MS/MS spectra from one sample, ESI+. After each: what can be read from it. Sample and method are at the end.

{"Title": "S1", "Precursor": 125.0961, "Z": "1+", "peakList": [[55.018, 5, "C3H3O+ (C5H10 lost)"], [59.993, 4], [69.034, 35, "C4H5O+ (C4H8 lost)"], [83.049, 7, "C5H7O+ (C3H6 lost)"], [84.044, 27], [87.926, 4], [91.054, 5, "C7H7+ (CH6O lost)"], [97.065, 4, "C6H9O+ (C2H4 lost)"], [107.086, 16, "C8H11+ (H2O lost)"], [125.096, 100, "C8H13O+ (precursor)"]]}
ID: Likely formula C8H12O ([M+H]+, ion C8H13O+). Class: Organooxygen compounds. Retention 918 s. CE 25.
Chance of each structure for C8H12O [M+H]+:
3,5-Dimethyl-2-cyclohexen-1-one, CC1=CC(=O)CC(C)C1 0.25
3,4,4-Trimethyl-2-cyclopenten-1-one, CC1=CC(=O)CC1(C)C 0.07
3,5,5-trimethyl-2-cyclopenten-1-one, CC1=CC(=O)C(C)(C)C1 0.06
2-methylhepta-2,5-dien-4-one, CC=CC(=O)C=C(C)C 0.05
3,6-dimethylcyclohex-2-en-1-one, CC1=CC(=O)C(C)CC1 0.05
none of these 0.52

{"Title": "S2", "Precursor": 389.2685, "Z": "1+", "peakList": [[85.028, 21, "C4H5O2+"], [101.060, 19, "C5H9O2+"], [111.044, 31, "C6H7O2+"], [129.055, 51, "C6H9O3+"], [147.065, 46, "C6H11O4+"], [335.237, 33, "C24H31O+ (3 H2O lost)"], [353.248, 91, "C24H33O2+ (2 H2O lost)"], [371.258, 100, "C24H35O3+ (H2O lost)"], [372.262, 21], [389.269, 67, "C24H37O4+ (precursor)"]]}
ID: The ion is C24H37O4+. Class: Steroids and steroid derivatives. Retention 942 s. CE 25.

{"Title": "S3", "Precursor": 312.2168, "Z": "1+", "peakList": [[81.070, 9, "C6H9+"], [85.028, 81, "C4H5O2+"], [91.054, 91, "C7H7+"], [123.117, 10, "C9H15+ (C8H15NO4 lost)"], [149.023, 50, "C8H5O3+ (C9H25NO lost)"], [151.112, 18, "C10H15O+ (C7H15NO3 lost)"], [169.122, 16, "C10H17O2+ (C7H13NO2 lost)"], [202.078, 22], [253.144, 50, "C14H21O4+ (C3H9N lost)"], [312.217, 100, "C17H30NO4+ (precursor)"]]}
ID: The ion is C17H30NO4+. Class: Fatty Acyls. Retention 847 s. CE 25.

{"Title": "S4", "Precursor": 230.2477, "Z": "1+", "peakList": [[55.054, 5, "C4H7+ (C10H25NO lost)"], [69.070, 7, "C5H9+ (C9H23NO lost)"], [83.086, 8, "C6H11+ (C8H21NO lost)"], [97.101, 5, "C7H13+ (C7H19NO lost)"], [212.237, 100, "C14H30N+ (H2O lost)"], [213.241, 6], [230.248, 23, "C14H32NO+ (precursor)"]]}
ID: Likely formula C14H31NO ([M+H]+, ion C14H32NO+). Retention 919 s. CE 25.

{"Title": "S5", "Precursor": 316.2846, "Z": "1+", "peakList": [[60.044, 100, "C2H6NO+"], [67.054, 10, "C5H7+"], [91.900, 11], [196.912, 11], [202.078, 25], [218.842, 9], [250.254, 12], [257.129, 12], [280.264, 76, "C18H34NO+ (2 H2O lost)"], [299.140, 40]]}
ID: The ion is C18H38NO3+. Retention 924 s. CE 25.
Chance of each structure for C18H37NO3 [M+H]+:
Prosopine, CC(O)CCCCCCCCCCC1CCC(O)C(CO)N1 0.10
none of these 0.90

{"Title": "S6", "Precursor": 387.2528, "Z": "1+", "peakList": [[111.044, 17, "C6H7O2+"], [129.055, 51, "C6H9O3+"], [147.065, 47, "C6H11O4+"], [273.185, 14, "C18H25O2+ (C6H10O2 lost)"], [286.193, 17, "C19H26O2+•"], [333.222, 28, "C24H29O+ (3 H2O lost)"], [351.232, 53, "C24H31O2+ (2 H2O lost)"], [352.235, 13], [369.243, 27, "C24H33O3+ (H2O lost)"], [387.253, 100, "C24H35O4+ (precursor)"]]}
ID: The ion is C24H35O4+. Retention 913 s. CE 25.

{"Title": "S7", "Precursor": 387.2528, "Z": "1+", "peakList": [[129.055, 20, "C6H9O3+"], [147.065, 19, "C6H11O4+"], [243.138, 15, "C16H19O2+ (C8H16O2 lost)"], [305.226, 38, "C23H29+ (CH6O4 lost)"], [323.237, 46, "C23H31O+ (CH2O2 + H2O lost)"], [333.221, 17, "C24H29O+ (3 H2O lost)"], [351.232, 100, "C24H31O2+ (2 H2O lost)"], [352.236, 15], [369.242, 66, "C24H33O3+ (H2O lost)"], [387.253, 32, "C24H35O4+ (precursor)"]]}
ID: The ion is C24H35O4+. Class: Steroids and steroid derivatives. May be an in-source fragment. Retention 969 s. CE 25.

{"Title": "S8", "Precursor": 435.3101, "Z": "1+", "peakList": [[113.096, 13, "C7H13O+"], [202.078, 21], [363.269, 24, "C26H35O+ (H8O4 lost)"], [381.279, 49, "C26H37O2+ (3 H2O lost)"], [393.299, 16, "C24H41O4+ (C2H2O lost)"], [394.302, 19], [399.290, 100, "C26H39O3+ (2 H2O lost)"], [400.293, 23], [417.301, 34, "C26H41O4+ (H2O lost)"], [435.312, 17, "C26H43O5+ (precursor)"]]}
ID: The ion is C26H43O5+. Class: Steroids and steroid derivatives. Retention 943 s. CE 25.

{"Title": "S9", "Precursor": 405.2635, "Z": "1+", "peakList": [[202.078, 13], [315.210, 9, "C24H27+ (H10O5 lost)"], [333.222, 42, "C24H29O+ (H8O4 lost)"], [341.247, 9, "C23H33O2+ (CH2O2 + H2O lost)"], [351.232, 100, "C24H31O2+ (3 H2O lost)"], [352.236, 15], [369.243, 69, "C24H33O3+ (2 H2O lost)"], [387.253, 55, "C24H35O4+ (H2O lost)"], [388.257, 10], [405.265, 39, "C24H37O5+ (precursor)"]]}
ID: Likely formula C24H36O5 ([M+H]+, ion C24H37O5+). Class: Steroids and steroid derivatives. Retention 873 s. CE 25.
Chance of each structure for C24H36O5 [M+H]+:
3alpha,12alpha-Dihydroxy-6-oxo-5beta-chol-7-en-24-oic Acid, CC(CCC(=O)O)C1CCC2C3=CC(=O)C4CC(O)CCC4(C)C3CC(O)C21C 0.24
2beta,3beta-Dihydroxy-6-oxo-5alpha-chol-7-en-24-oic acid, CC(CCC(=O)O)C1CCC2C3=CC(=O)C4CC(O)C(O)CC4(C)C3CCC21C 0.13
6,7-diketolithocholic acid, CC(CCC(=O)O)C1CCC2C3C(=O)C(=O)C4CC(O)CCC4(C)C3CCC12C 0.11
CC(CCC(=O)O)C1CCC2C3C(=CC(=O)C12C)C1(C)CCC(O)CC1CC3O 0.08
3alpha,11-Dihydroxy-12-oxo-5beta-chol-9(11)-en-24-oic Acid, CC(CCC(=O)O)C1CCC2C3CCC4CC(O)CCC4(C)C3=C(O)C(=O)C12C 0.06
none of these 0.38

{"Title": "S10", "Precursor": 321.1444, "Z": "1+", "peakList": [[202.078, 8], [243.113, 25, "C14H15N2O2+ (C2H6O3 lost)"], [257.129, 20, "C15H17N2O2+ (CH2O2 + H2O lost)"], [258.113, 28, "C15H16NO3+ (CH5NO2 lost)"], [285.123, 100, "C16H17N2O3+ (2 H2O lost)"], [286.109, 6], [286.127, 15], [303.134, 33, "C16H19N2O4+ (H2O lost)"], [304.118, 8, "C16H18NO5+ (NH3 lost)"], [304.135, 4]]}
ID: Likely formula C16H20N2O5 ([M+H]+, ion C16H21N2O5+). Retention 804 s. CE 25.

{"Title": "S11", "Precursor": 319.1649, "Z": "1+", "peakList": [[148.076, 76, "C9H10NO+ (C8H13NO3 lost)"], [166.086, 100, "C9H12NO2+ (C8H11NO2 lost)"], [167.090, 7], [194.081, 61, "C10H12NO3+ (C7H11NO lost)"], [259.144, 5, "C15H19N2O2+ (C2H4O2 lost)"], [273.160, 41, "C16H21N2O2+ (CH2O2 lost)"], [274.163, 5], [291.170, 6, "C16H23N2O3+ (CO lost)"], [301.155, 32, "C17H21N2O3+ (H2O lost)"], [319.165, 16, "C17H23N2O4+ (precursor)"]]}
ID: Likely formula C17H22N2O4 ([M+H]+, ion C17H23N2O4+). Retention 850 s. CE 25.

{"Title": "S12", "Precursor": 407.2791, "Z": "1+", "peakList": [[161.133, 7, "C12H17+"], [203.107, 8, "C13H15O2+"], [307.242, 24, "C23H31+ (CH8O5 lost)"], [325.253, 18, "C23H33O+ (CH6O4 lost)"], [335.237, 20, "C24H31O+ (H8O4 lost)"], [353.248, 100, "C24H33O2+ (3 H2O lost)"], [354.251, 20], [371.258, 44, "C24H35O3+ (2 H2O lost)"], [372.261, 9], [407.279, 20, "C24H39O5+ (precursor)"]]}
ID: The ion is C24H39O5+. Class: Steroids and steroid derivatives. Retention 887 s. CE 25.

{"Title": "S13", "Precursor": 179.1067, "Z": "1+", "peakList": [[56.965, 25], [71.049, 15, "C4H7O+ (C7H8O lost)"], [91.054, 96, "C7H7+ (C4H8O2 lost)"], [105.070, 17, "C8H9+ (C3H6O2 lost)"], [107.049, 21, "C7H7O+ (C4H8O lost)"], [114.971, 16], [119.085, 36, "C9H11+ (C2H4O2 lost)"], [129.070, 17, "C10H9+ (CH6O2 lost)"], [133.065, 24, "C9H9O+ (C2H6O lost)"], [147.080, 100, "C10H11O+ (CH4O lost)"]]}
ID: The ion is C11H15O2+. Retention 803 s. CE 25.

{"Title": "S14", "Precursor": 301.1182, "Z": "1+", "peakList": [[148.076, 29, "C9H10NO+ (C7H7NO3 lost)"], [202.078, 20], [226.073, 25, "C13H10N2O2+•"], [227.118, 22, "C14H15N2O+ (C2H2O3 lost)"], [229.097, 17, "C13H13N2O2+ (C3H4O2 lost)"], [241.097, 99, "C14H13N2O2+ (C2H4O2 lost)"], [255.113, 100, "C15H15N2O2+ (CH2O2 lost)"], [256.098, 18, "C15H14NO3+ (CH3NO lost)"], [283.108, 84, "C16H15N2O3+ (H2O lost)"], [301.119, 45, "C16H17N2O4+ (precursor)"]]}
ID: The ion is C16H17N2O4+. Retention 854 s. CE 25.

{"Title": "S15", "Precursor": 272.2583, "Z": "1+", "peakList": [[60.045, 4, "C2H6NO+"], [95.086, 3, "C7H11+ (C9H23NO2 lost)"], [202.078, 3], [207.972, 4], [226.253, 10, "C15H32N+ (CH2O2 lost)"], [242.248, 33, "C15H32NO+ (CH2O lost)"], [243.252, 4], [254.248, 27, "C16H32NO+ (H2O lost)"], [255.251, 4], [272.258, 100, "C16H34NO2+ (precursor)"]]}
ID: The ion is C16H34NO2+. Retention 960 s. CE 25.

{"Title": "S16", "Precursor": 206.0810, "Z": "1+", "peakList": [[118.065, 87, "C8H8N+ from *c1c[nH]c2ccccc12"], [130.065, 100, "C9H8N+ indolylmethyl (quinolinium)"], [131.068, 8], [132.081, 25, "C9H10N+ from *Cc1c[nH]c2ccccc12"], [144.081, 16, "C10H10N+ (CH2O3 lost)"], [146.060, 54, "C9H8NO+ (C2H4O2 lost)"], [160.076, 77, "C10H10NO+ (CH2O2 lost)"], [170.060, 38, "C11H8NO+ (2 H2O lost)"], [188.071, 74, "C11H10NO2+ (H2O lost)"], [206.081, 64, "C11H12NO3+ (precursor)"]]}
ID: [M+H]+, C11H11NO3, O=C(O)C(O)Cc1c[nH]c2ccccc12, Indolelactic acid [level 2]. Retention 814 s. CE 25.

{"Title": "S17", "Precursor": 389.2684, "Z": "1+", "peakList": [[129.055, 11, "C6H9O3+"], [147.065, 10, "C6H11O4+"], [197.133, 8, "C15H17+ (C9H20O4 lost)"], [211.148, 9, "C16H19+ (C8H18O4 lost)"], [335.237, 24, "C24H31O+ (3 H2O lost)"], [353.248, 100, "C24H33O2+ (2 H2O lost)"], [354.251, 19], [371.258, 88, "C24H35O3+ (H2O lost)"], [372.262, 17], [389.269, 22, "C24H37O4+ (precursor)"]]}
ID: The ion is C24H37O4+. Class: Steroids and steroid derivatives. Retention 887 s. CE 25.

{"Title": "S18", "Precursor": 467.3363, "Z": "1+", "peakList": [[202.078, 44], [251.180, 32, "C19H23+"], [269.191, 24], [287.200, 20], [377.284, 39, "C27H37O+ (H10O5 lost)"], [395.295, 100, "C27H39O2+ (H8O4 lost)"], [413.306, 54, "C27H41O3+ (3 H2O lost)"], [431.316, 71, "C27H43O4+ (2 H2O lost)"], [432.318, 20], [449.326, 27, "C27H45O5+ (H2O lost)"]]}
ID: The ion is C27H47O6+. Retention 927 s. CE 25.

{"Title": "S19", "Precursor": 247.1076, "Z": "1+", "peakList": [[124.087, 18], [130.065, 26, "C9H8N+ indolylmethyl (quinolinium)"], [132.081, 17, "C9H10N+ from *Cc1c[nH]c2ccccc12"], [146.060, 28, "C9H8NO+ (C4H7NO2 lost)"], [159.092, 97, "C10H11N2+ tryptophan immonium"], [170.060, 18, "C11H8NO+ (C2H7NO2 lost)"], [188.071, 100, "C11H10NO2+ from *C(Cc1c[nH]c2ccccc12)C(=O)O"], [201.102, 55, "C12H13N2O+ (CH2O2 lost)"], [202.078, 19], [205.097, 20, "C11H13N2O2+ (C2H2O lost)"]]}
ID: [M+H]+, C13H14N2O3, CC(O)=NC(Cc1c[nH]c2ccccc12)C(=O)O, N-Acetyltryptophan [level 2]. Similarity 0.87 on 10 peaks. Retention 813 s. CE 25.

{"Title": "S20", "Precursor": 147.0804, "Z": "1+", "peakList": [[55.054, 14, "C4H7+ (C6H4O lost)"], [91.054, 90, "C7H7+ (C3H4O lost)"], [100.076, 17], [101.060, 25], [107.049, 17, "C7H7O+ (C3H4 lost)"], [117.070, 12, "C9H9+ (CH2O lost)"], [118.065, 19], [119.086, 12, "C9H11+ (CO lost)"], [123.964, 45], [147.080, 100, "C10H11O+ (precursor)"]]}
ID: The ion is C10H11O+. Retention 803 s. CE 25.

{"Title": "S21", "Precursor": 435.3102, "Z": "1+", "peakList": [[202.078, 26], [251.180, 91], [287.201, 26, "C19H27O2+ (C7H16O3 lost)"], [345.257, 20, "C26H33+ (H10O5 lost)"], [363.269, 58, "C26H35O+ (H8O4 lost)"], [381.279, 94, "C26H37O2+ (3 H2O lost)"], [394.301, 32], [399.290, 100, "C26H39O3+ (2 H2O lost)"], [417.301, 51, "C26H41O4+ (H2O lost)"], [435.311, 32, "C26H43O5+ (precursor)"]]}
ID: The ion is C26H43O5+. Class: Steroids and steroid derivatives. Retention 912 s. CE 25.

{"Title": "S22", "Precursor": 333.1444, "Z": "1+", "peakList": [[202.078, 11], [227.118, 7, "C14H15N2O+ (C3H6O4 lost)"], [240.089, 7], [241.097, 25, "C14H13N2O2+ (C3H8O3 lost)"], [255.113, 98, "C15H15N2O2+ (C2H6O3 lost)"], [256.117, 13], [268.085, 6], [283.108, 50, "C16H15N2O3+ (CH6O2 lost)"], [301.119, 100, "C16H17N2O4+ (CH4O lost)"], [302.122, 13]]}
ID: Likely formula C17H20N2O5 ([M+H]+, ion C17H21N2O5+). Retention 852 s. CE 25.

{"Title": "S23", "Precursor": 146.0600, "Z": "1+", "peakList": [[91.054, 14, "C7H7+ (C2HNO lost)"], [117.057, 5], [118.065, 100, "C8H8N+ (CO lost)"], [146.060, 37, "C9H8NO+ (precursor)"]]}
ID: The ion is C9H8NO+. Retention 848 s. CE 25.

{"Title": "S24", "Precursor": 251.1642, "Z": "1+", "peakList": [[59.049, 16, "C3H7O+ (C12H16O2 lost)"], [97.065, 9, "C6H9O+ (C9H14O2 lost)"], [135.080, 54, "C9H11O+ (C6H12O2 lost)"], [177.091, 9, "C11H13O2+ (C4H10O lost)"], [191.143, 31, "C13H19O+ (C2H4O2 lost)"], [195.102, 34, "C11H15O3+ (C4H8 lost)"], [202.078, 17], [205.159, 8, "C14H21O+ (CH2O2 lost)"], [233.153, 14, "C15H21O2+ (H2O lost)"], [251.164, 100, "C15H23O3+ (precursor)"]]}
ID: The ion is C15H23O3+. Retention 901 s. CE 25.

{"Title": "S25", "Precursor": 303.1339, "Z": "1+", "peakList": [[124.076, 20, "C7H10NO+ (C9H9NO3 lost)"], [180.102, 100, "C10H14NO2+ (C6H5NO2 lost)"], [181.105, 7], [194.941, 12], [217.957, 5], [229.134, 5, "C14H17N2O+ (C2H2O3 lost)"], [243.113, 8, "C14H15N2O2+ (C2H4O2 lost)"], [257.129, 40, "C15H17N2O2+ (CH2O2 lost)"], [285.123, 28, "C16H17N2O3+ (H2O lost)"], [303.134, 16, "C16H19N2O4+ (precursor)"]]}
ID: Likely formula C16H18N2O4 ([M+H]+, ion C16H19N2O4+). Retention 859 s. CE 25.
Chance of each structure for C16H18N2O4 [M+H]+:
C=CC1=C(C)C(=CC2=C(C)C(CCC(=O)O)C(=O)N2)NC1=O 0.13
none of these 0.87

{"Title": "S26", "Precursor": 353.2475, "Z": "1+", "peakList": [[145.101, 6, "C11H13+"], [157.101, 12, "C12H13+ (C12H20O2 lost)"], [197.133, 7, "C15H17+ (C9H16O2 lost)"], [211.148, 6, "C16H19+ (C8H14O2 lost)"], [225.164, 7, "C17H21+ (C7H12O2 lost)"], [235.148, 6, "C18H19+ (C6H14O2 lost)"], [271.169, 9, "C18H23O2+ (C6H10 lost)"], [317.227, 6, "C24H29+ (2 H2O lost)"], [335.237, 10, "C24H31O+ (H2O lost)"], [353.247, 100, "C24H33O2+ (precursor)"]]}
ID: The ion is C24H33O2+. May be an in-source fragment. Retention 888 s. CE 25.

{"Title": "S27", "Precursor": 546.3533, "Z": "1+", "peakList": [[89.060, 6], [110.071, 4, "C5H8N3+"], [133.086, 8], [156.077, 17, "C6H10N3O2+"], [202.078, 4], [492.321, 10, "C30H42N3O3+ (3 H2O lost)"], [510.332, 11, "C30H44N3O4+ (2 H2O lost)"], [511.335, 4], [528.343, 12, "C30H46N3O5+ (H2O lost)"], [546.353, 100, "C30H48N3O6+ (precursor)"]]}
ID: Level 3: C30H47N3O6 | [M+H]+ | His-CA or isomer | N(C(=O)CCC(C)C1CCC2C3C(O)CC4CC(O)CCC4(C)C3CC(O)C12C)C(Cc1c[nH]cn1)C(=O)O Ambiguous: His-bMCA (CC(CCC(=O)NC(Cc1c[nH]cn1)C(=O)O)C1CCC2C3C(O)C(O)C4CC(O)CCC4(C)C3CCC12C) fits too. Retention 824 s. CE 25.

{"Title": "S28", "Precursor": 319.1287, "Z": "1+", "peakList": [[89.060, 12, "C4H9O2+"], [150.936, 13], [150.945, 10], [202.078, 32], [241.097, 26, "C14H13N2O2+ (C2H6O3 lost)"], [255.113, 100, "C15H15N2O2+ (CH2O2 + H2O lost)"], [256.097, 60, "C15H14NO3+ (CH5NO2 lost)"], [283.107, 39, "C16H15N2O3+ (2 H2O lost)"], [301.119, 89, "C16H17N2O4+ (H2O lost)"], [302.102, 88, "C16H16NO5+ (NH3 lost)"]]}
ID: The ion is C16H19N2O5+. Retention 815 s. CE 25.

{"Title": "S29", "Precursor": 335.1601, "Z": "1+", "peakList": [[202.078, 6], [210.112, 8, "C11H16NO3+ (C6H7NO2 lost)"], [243.112, 7, "C14H15N2O2+ (C3H8O3 lost)"], [257.128, 88, "C15H17N2O2+ (C2H6O3 lost)"], [258.132, 13], [259.145, 6, "C15H19N2O2+ (C2H4O3 lost)"], [285.123, 61, "C16H17N2O3+ (CH6O2 lost)"], [286.127, 8], [303.134, 100, "C16H19N2O4+ (CH4O lost)"], [304.137, 11]]}
ID: Likely formula C17H22N2O5 ([M+H]+, ion C17H23N2O5+). Retention 860 s. CE 25.

{"Title": "S30", "Precursor": 219.1379, "Z": "1+", "peakList": [[114.971, 7], [149.060, 11, "C9H9O2+ (C5H10 lost)"], [149.096, 8, "C10H13O+ (C4H6O lost)"], [163.075, 12, "C10H11O2+ (C4H8 lost)"], [164.083, 33, "C10H12O2+•"], [177.091, 100, "C11H13O2+ (C3H6 lost)"], [178.095, 8], [192.065, 13], [202.078, 9], [219.138, 87, "C14H19O2+ (precursor)"]]}
ID: The ion is C14H19O2+. Retention 842 s. CE 25.
Chance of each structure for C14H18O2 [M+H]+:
2,2,7,7-tetramethyl-3,6-dihydrofuro[3,2-g][1]benzofuran, CC1(C)Cc2ccc3c(c2O1)OC(C)(C)C3 0.23
2,2-dimethyl-7-(2-methylprop-2-enoxy)-3H-1-benzofuran, C=C(C)COc1cccc2c1OC(C)(C)C2 0.17
none of these 0.60

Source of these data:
Species: Homo sapiens
Mass spectrometer: Thermo Fisher Scientific Orbitrap Fusion
This injection: extract: methanol; material: infant stool; clinical group: maternal vitamin D sufficient (25-D >45 ng/mL); vitamin d status: High; sample source: Infant Stool MS Ionization; chromatography: Reversed phase; Phenomenex Luna C18 (100 mm x 1 mm, 3-micron, 100 angstrom Pore)
Project: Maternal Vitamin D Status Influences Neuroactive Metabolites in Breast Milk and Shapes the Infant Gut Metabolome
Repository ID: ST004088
